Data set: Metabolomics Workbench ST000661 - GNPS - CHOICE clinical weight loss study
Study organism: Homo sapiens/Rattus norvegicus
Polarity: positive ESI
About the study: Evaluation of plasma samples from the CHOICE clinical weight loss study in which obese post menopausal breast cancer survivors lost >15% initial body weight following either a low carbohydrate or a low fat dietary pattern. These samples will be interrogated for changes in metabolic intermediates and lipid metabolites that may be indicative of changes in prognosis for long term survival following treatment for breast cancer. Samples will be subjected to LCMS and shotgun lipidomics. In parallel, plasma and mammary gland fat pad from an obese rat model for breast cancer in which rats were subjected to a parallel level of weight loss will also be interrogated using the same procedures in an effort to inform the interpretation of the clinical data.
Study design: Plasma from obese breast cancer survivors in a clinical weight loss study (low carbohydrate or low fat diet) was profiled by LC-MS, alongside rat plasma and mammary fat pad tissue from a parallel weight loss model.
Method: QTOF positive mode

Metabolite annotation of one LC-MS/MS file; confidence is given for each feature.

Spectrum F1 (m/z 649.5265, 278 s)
649.528, 999 C35H74N2O6P+ precursor
453.121, 526
184.073, 524 C5H15NO4P+
509.185, 498
223.053, 420 C11H12O3P+
621.311, 381
433.156, 348
279.114, 191
397.050, 121
215.144, 111 C15H19O+
377.094, 89
241.063, 85 C11H14O4P+
175.016, 81 C6H8O4P+
321.027, 72
297.117, 62
244.993, 60
271.214, 59
213.173, 56
163.013, 46
397.068, 41
243.175, 40 C17H23O+
283.153, 34
What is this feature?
SM 30:0;O2, C35H73N2O6P, [M+H]+; sphingomyelin by its class-specific fragments.

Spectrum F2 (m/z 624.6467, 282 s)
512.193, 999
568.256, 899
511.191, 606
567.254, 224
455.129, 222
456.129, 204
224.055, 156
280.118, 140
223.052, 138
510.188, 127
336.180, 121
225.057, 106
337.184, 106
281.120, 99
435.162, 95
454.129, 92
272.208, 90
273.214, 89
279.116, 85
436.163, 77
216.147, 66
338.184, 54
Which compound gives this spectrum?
Not annotated.

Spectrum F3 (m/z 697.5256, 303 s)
697.523, 999 C37H75N2NaO6P+ precursor
638.450, 404 C34H66NNaO6P+
514.458, 280 C32H61NNaO2+
146.982, 11
695.319, 11
474.463, 8
184.073, 7
492.477, 7
What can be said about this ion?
[M+Na]+ of SM 32:1;O2, C37H75N2O6P.

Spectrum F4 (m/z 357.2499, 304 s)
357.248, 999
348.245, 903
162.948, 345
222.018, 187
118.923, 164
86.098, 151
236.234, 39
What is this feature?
No confident match or formula.

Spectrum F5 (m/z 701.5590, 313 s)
184.074, 999 C5H15NO4P+
701.559, 900 C39H78N2O6P+ precursor
683.549, 82 C39H76N2O5P+
699.339, 65
125.000, 63 C2H6O4P+
86.099, 27
184.856, 21
166.063, 11
184.970, 10
What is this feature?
Lipid: SM 34:2;O2 (C39H77N2O6P, [M+H]+). Only the total of carbons and double bonds is known.
